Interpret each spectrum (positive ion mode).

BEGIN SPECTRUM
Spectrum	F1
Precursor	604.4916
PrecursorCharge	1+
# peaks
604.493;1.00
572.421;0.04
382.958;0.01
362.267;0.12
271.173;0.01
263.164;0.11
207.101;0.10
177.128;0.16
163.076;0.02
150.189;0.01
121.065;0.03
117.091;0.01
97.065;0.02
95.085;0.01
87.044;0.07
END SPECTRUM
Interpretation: C35H67NNaO5+; most likely C35H67NO5 as [M+Na]+. No structure assigned. Another ion of the same compound would help confirm this. (p = 0.92). Elutes at 11.3 min.
Peak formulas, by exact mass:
- m/z 604.493 precursor
- m/z 362.267 C20H37NNaO3+
- m/z 263.164 C16H23O3+
- m/z 207.101 C12H15O3+
- m/z 177.128 C12H17O+
- m/z 163.076 C10H11O2+
- m/z 121.065 C8H9O+
- m/z 117.091 C6H13O2+
- m/z 97.065 C6H9O+
- m/z 95.085 C7H11+
- m/z 87.044 C4H7O2+

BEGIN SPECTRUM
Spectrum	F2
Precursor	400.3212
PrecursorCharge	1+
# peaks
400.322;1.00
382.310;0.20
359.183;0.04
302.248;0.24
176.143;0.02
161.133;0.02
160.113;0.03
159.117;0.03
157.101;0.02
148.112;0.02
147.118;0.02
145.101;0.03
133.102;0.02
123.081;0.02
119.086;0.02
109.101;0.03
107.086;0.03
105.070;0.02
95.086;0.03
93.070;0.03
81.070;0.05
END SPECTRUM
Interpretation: Ion formula C26H42NO2+; adduct and structure open. (p = 1.00). Elutes at 7.7 min.
Peak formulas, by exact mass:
- m/z 400.322 precursor
- m/z 382.310 C26H40NO+
- m/z 302.248 C20H32NO+
- m/z 176.143 C12H18N+
- m/z 161.133 C12H17+
- m/z 160.113 C11H14N+
- m/z 159.117 C12H15+
- m/z 157.101 C12H13+
- m/z 148.112 C10H14N+
- m/z 147.118 C11H15+
- m/z 145.101 C11H13+
- m/z 133.102 C10H13+
- m/z 123.081 C8H11O+
- m/z 119.086 C9H11+
- m/z 109.101 C8H13+
- m/z 107.086 C8H11+
- m/z 105.070 C8H9+
- m/z 95.086 C7H11+
- m/z 93.070 C7H9+
- m/z 81.070 C6H9+

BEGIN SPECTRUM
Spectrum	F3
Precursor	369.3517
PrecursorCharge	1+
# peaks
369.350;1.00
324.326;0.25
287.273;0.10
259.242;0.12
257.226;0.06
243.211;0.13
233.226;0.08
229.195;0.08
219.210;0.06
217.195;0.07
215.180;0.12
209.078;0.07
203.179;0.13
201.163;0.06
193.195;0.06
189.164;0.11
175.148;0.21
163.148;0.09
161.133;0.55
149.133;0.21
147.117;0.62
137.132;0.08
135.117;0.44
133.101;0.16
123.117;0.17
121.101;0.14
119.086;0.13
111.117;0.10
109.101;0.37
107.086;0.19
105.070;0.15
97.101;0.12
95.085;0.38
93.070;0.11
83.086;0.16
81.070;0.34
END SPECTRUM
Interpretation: Ion formula C27H45+; adduct and structure open. (p = 1.00). Elutes at 11.6 min.
Peak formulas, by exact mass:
- m/z 369.350 precursor
- m/z 259.242 C19H31+
- m/z 257.226 C19H29+
- m/z 243.211 C18H27+
- m/z 233.226 C17H29+
- m/z 229.195 C17H25+
- m/z 219.210 C16H27+
- m/z 217.195 C16H25+
- m/z 215.180 C16H23+
- m/z 203.179 C15H23+
- m/z 201.163 C15H21+
- m/z 193.195 C14H25+
- m/z 189.164 C14H21+
- m/z 175.148 C13H19+
- m/z 163.148 C12H19+
- m/z 161.133 C12H17+
- m/z 149.133 C11H17+
- m/z 147.117 C11H15+
- m/z 137.132 C10H17+
- m/z 135.117 C10H15+
- m/z 133.101 C10H13+
- m/z 123.117 C9H15+
- m/z 121.101 C9H13+
- m/z 119.086 C9H11+
- m/z 111.117 C8H15+
- m/z 109.101 C8H13+
- m/z 107.086 C8H11+
- m/z 105.070 C8H9+
- m/z 97.101 C7H13+
- m/z 95.085 C7H11+
- m/z 93.070 C7H9+
- m/z 83.086 C6H11+
- m/z 81.070 C6H9+

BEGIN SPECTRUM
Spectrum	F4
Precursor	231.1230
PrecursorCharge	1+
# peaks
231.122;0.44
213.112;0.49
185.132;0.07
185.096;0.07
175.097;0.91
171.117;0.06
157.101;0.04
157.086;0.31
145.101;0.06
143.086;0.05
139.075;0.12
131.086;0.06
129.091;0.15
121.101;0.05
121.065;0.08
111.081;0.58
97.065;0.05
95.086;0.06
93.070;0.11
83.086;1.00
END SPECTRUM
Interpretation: Ion formula C11H19O5+; adduct and structure open. (p = 0.99). Elutes at 4.2 min.
Chance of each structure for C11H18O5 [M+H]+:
- 8-(oxiran-2-ylmethoxy)-8-oxooctanoic acid, O=C(O)CCCCCCC(=O)OCC1CO1 (24%)
- O=C1CCCCCCC(=O)OC(CO)CO1 (in silico) (3%)
- none of these (73%)
Peak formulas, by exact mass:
- m/z 231.122 precursor
- m/z 213.112 C11H17O4+
- m/z 175.097 C8H15O4+
- m/z 157.086 C8H13O3+
- m/z 139.075 C8H11O2+
- m/z 131.086 C10H11+
- m/z 129.091 C7H13O2+
- m/z 121.101 C9H13+
- m/z 121.065 C8H9O+
- m/z 111.081 C7H11O+
- m/z 97.065 C6H9O+
- m/z 95.086 C7H11+
- m/z 93.070 C7H9+
- m/z 83.086 C6H11+

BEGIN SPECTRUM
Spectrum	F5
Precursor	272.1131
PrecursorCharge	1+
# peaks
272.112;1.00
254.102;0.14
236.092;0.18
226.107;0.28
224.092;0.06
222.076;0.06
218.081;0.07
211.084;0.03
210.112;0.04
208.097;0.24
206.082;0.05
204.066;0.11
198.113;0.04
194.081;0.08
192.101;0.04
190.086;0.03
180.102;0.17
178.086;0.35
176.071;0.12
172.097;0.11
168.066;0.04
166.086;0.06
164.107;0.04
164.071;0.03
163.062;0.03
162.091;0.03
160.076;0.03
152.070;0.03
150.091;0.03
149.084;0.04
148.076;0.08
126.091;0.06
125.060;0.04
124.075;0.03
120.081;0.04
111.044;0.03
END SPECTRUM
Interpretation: C12H18NO6+; most likely C12H17NO6 as [M+H]+. No structure assigned. (p = 0.90). Elutes at 1.2 min.
Peak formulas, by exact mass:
- m/z 272.112 precursor
- m/z 254.102 C12H16NO5+
- m/z 236.092 C12H14NO4+
- m/z 226.107 C11H16NO4+
- m/z 224.092 C11H14NO4+
- m/z 222.076 C11H12NO4+
- m/z 218.081 C12H12NO3+
- m/z 210.112 C11H16NO3+
- m/z 208.097 C11H14NO3+
- m/z 206.082 C11H12NO3+
- m/z 204.066 C11H10NO3+
- m/z 198.113 C10H16NO3+
- m/z 194.081 C10H12NO3+
- m/z 192.101 C11H14NO2+
- m/z 190.086 C11H12NO2+
- m/z 180.102 C10H14NO2+
- m/z 178.086 C10H12NO2+
- m/z 176.071 C10H10NO2+
- m/z 172.097 C8H14NO3+
- m/z 168.066 C8H10NO3+
- m/z 166.086 C9H12NO2+
- m/z 164.107 C10H14NO+
- m/z 164.071 C9H10NO2+
- m/z 162.091 C10H12NO+
- m/z 160.076 C10H10NO+
- m/z 152.070 C8H10NO2+
- m/z 150.091 C9H12NO+
- m/z 149.084 C9H11NO+•
- m/z 148.076 C9H10NO+
- m/z 126.091 C7H12NO+
- m/z 125.060 C7H9O2+
- m/z 124.075 C7H10NO+
- m/z 120.081 C8H10N+
- m/z 111.044 C6H7O2+

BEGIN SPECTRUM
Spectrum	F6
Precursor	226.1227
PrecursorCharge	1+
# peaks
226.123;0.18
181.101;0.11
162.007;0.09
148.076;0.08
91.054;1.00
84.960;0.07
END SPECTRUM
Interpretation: Ion formula C15H16NO+; adduct and structure open. (p = 1.00). Elutes at 9.0 min.
Peak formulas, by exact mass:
- m/z 226.123 precursor
- m/z 181.101 C14H13+
- m/z 148.076 C9H10NO+
- m/z 91.054 C7H7+

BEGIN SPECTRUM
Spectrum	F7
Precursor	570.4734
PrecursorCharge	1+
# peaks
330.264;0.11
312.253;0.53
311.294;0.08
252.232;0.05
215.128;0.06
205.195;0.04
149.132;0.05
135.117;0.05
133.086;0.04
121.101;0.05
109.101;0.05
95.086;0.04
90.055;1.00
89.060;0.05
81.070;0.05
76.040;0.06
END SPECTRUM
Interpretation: Ion formula C33H64NO6+; adduct and structure open. (p = 0.96). Elutes at 10.8 min.
Peak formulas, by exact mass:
- m/z 330.264 C18H36NO4+
- m/z 312.253 C18H34NO3+
- m/z 311.294 C20H39O2+
- m/z 252.232 C16H30NO+
- m/z 215.128 C11H19O4+
- m/z 205.195 C15H25+
- m/z 149.132 C11H17+
- m/z 135.117 C10H15+
- m/z 121.101 C9H13+
- m/z 109.101 C8H13+
- m/z 95.086 C7H11+
- m/z 90.055 C3H8NO2+
- m/z 81.070 C6H9+
- m/z 76.040 C2H6NO2+

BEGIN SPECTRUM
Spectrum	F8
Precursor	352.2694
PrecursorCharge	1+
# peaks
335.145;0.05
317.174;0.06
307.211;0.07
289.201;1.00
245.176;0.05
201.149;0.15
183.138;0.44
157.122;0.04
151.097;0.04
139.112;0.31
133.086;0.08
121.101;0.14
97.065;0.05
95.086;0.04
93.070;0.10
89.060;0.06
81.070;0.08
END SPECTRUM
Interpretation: C17H38NO6+; most likely C17H34O6 as [M+NH4]+. No structure assigned. Likely class: Fatty Acyls. (p = 0.96). Elutes at 6.5 min.
Peak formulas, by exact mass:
- m/z 289.201 C15H29O5+
- m/z 183.138 C11H19O2+
- m/z 157.122 C9H17O2+
- m/z 151.097 C6H15O4+
- m/z 139.112 C9H15O+
- m/z 133.086 C6H13O3+
- m/z 121.101 C9H13+
- m/z 97.065 C6H9O+
- m/z 95.086 C7H11+
- m/z 93.070 C7H9+
- m/z 89.060 C4H9O2+
- m/z 81.070 C6H9+

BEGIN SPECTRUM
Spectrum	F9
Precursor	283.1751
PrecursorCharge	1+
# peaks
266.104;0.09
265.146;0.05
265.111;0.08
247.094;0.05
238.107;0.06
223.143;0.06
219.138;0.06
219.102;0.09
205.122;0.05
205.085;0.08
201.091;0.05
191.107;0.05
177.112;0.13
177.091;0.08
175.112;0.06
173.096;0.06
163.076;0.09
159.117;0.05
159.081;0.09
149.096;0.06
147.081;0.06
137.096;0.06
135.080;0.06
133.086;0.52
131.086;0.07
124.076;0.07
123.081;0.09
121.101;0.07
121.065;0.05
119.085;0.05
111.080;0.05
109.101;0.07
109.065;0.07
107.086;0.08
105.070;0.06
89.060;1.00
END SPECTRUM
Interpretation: Ion formula C12H27O7+; adduct and structure open. May be an in-source fragment. (p = 0.99). Elutes at 3.3 min.
Peak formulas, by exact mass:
- m/z 177.112 C8H17O4+
- m/z 149.096 C10H13O+
- m/z 147.081 C10H11O+
- m/z 137.096 C9H13O+
- m/z 135.080 C9H11O+
- m/z 133.086 C6H13O3+
- m/z 131.086 C10H11+
- m/z 123.081 C8H11O+
- m/z 121.101 C9H13+
- m/z 121.065 C8H9O+
- m/z 119.085 C9H11+
- m/z 111.080 C7H11O+
- m/z 109.101 C8H13+
- m/z 109.065 C7H9O+
- m/z 107.086 C8H11+
- m/z 105.070 C8H9+
- m/z 89.060 C4H9O2+

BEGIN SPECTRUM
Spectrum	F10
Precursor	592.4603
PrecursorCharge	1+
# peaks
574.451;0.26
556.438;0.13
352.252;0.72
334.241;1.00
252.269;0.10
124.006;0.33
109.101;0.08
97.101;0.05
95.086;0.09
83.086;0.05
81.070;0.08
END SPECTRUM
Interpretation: C32H66NO6S+; most likely C32H65NO6S as [M+H]+. No structure assigned. Likely class: Fatty Acyls. (p = 0.95). Elutes at 10.2 min.
Chance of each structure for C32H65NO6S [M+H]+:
- CC(C)CCCCCCCCCCCC(O)C(CS(=O)(=O)O)NC(=O)C(O)CCCCCCCCCCC(C)C (21%)
- CCCCCCCCCCCCCCC(O)C(CS(=O)(=O)O)NC(=O)C(O)CCCCCCCCCCCCC (3%)
- none of these (76%)
Peak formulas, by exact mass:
- m/z 574.451 C32H64NO5S+
- m/z 556.438 C32H62NO4S+
- m/z 352.252 C17H38NO4S+
- m/z 334.241 C17H36NO3S+
- m/z 252.269 C17H34N+
- m/z 124.006 C2H6NO3S+
- m/z 109.101 C8H13+
- m/z 97.101 C7H13+
- m/z 95.086 C7H11+
- m/z 83.086 C6H11+
- m/z 81.070 C6H9+

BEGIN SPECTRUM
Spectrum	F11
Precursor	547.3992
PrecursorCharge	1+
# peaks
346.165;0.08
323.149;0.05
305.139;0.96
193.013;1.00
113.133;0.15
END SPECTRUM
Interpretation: Ion formula C33H55O6+; adduct and structure open. (p = 1.00). Elutes at 11.0 min.
Peak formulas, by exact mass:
- m/z 323.149 C17H23O6+
- m/z 305.139 C17H21O5+
- m/z 193.013 C9H5O5+
- m/z 113.133 C8H17+

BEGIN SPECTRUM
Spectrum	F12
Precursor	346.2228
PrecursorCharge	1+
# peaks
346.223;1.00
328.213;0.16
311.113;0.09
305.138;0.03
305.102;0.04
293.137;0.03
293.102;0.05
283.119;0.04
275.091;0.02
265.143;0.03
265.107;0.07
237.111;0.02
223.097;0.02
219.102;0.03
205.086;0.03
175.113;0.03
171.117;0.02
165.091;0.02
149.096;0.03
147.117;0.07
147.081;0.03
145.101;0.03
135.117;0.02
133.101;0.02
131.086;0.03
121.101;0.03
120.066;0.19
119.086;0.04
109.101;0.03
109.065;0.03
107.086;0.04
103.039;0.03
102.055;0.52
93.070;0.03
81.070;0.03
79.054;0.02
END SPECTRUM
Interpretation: C17H32NO6+; most likely C17H31NO6 as [M+H]+. No structure assigned. (p = 0.71). Elutes at 4.2 min.
Peak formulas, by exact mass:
- m/z 346.223 precursor
- m/z 328.213 C17H30NO5+
- m/z 175.113 C12H15O+
- m/z 171.117 C13H15+
- m/z 165.091 C10H13O2+
- m/z 149.096 C10H13O+
- m/z 147.117 C11H15+
- m/z 147.081 C10H11O+
- m/z 145.101 C11H13+
- m/z 135.117 C10H15+
- m/z 133.101 C10H13+
- m/z 131.086 C10H11+
- m/z 121.101 C9H13+
- m/z 120.066 C4H10NO3+
- m/z 119.086 C9H11+
- m/z 109.101 C8H13+
- m/z 109.065 C7H9O+
- m/z 107.086 C8H11+
- m/z 103.039 C4H7O3+
- m/z 102.055 C4H8NO2+
- m/z 93.070 C7H9+
- m/z 81.070 C6H9+
- m/z 79.054 C6H7+

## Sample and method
Source given for the study: environmental samples
Acquired on: Q Exactive
Sample: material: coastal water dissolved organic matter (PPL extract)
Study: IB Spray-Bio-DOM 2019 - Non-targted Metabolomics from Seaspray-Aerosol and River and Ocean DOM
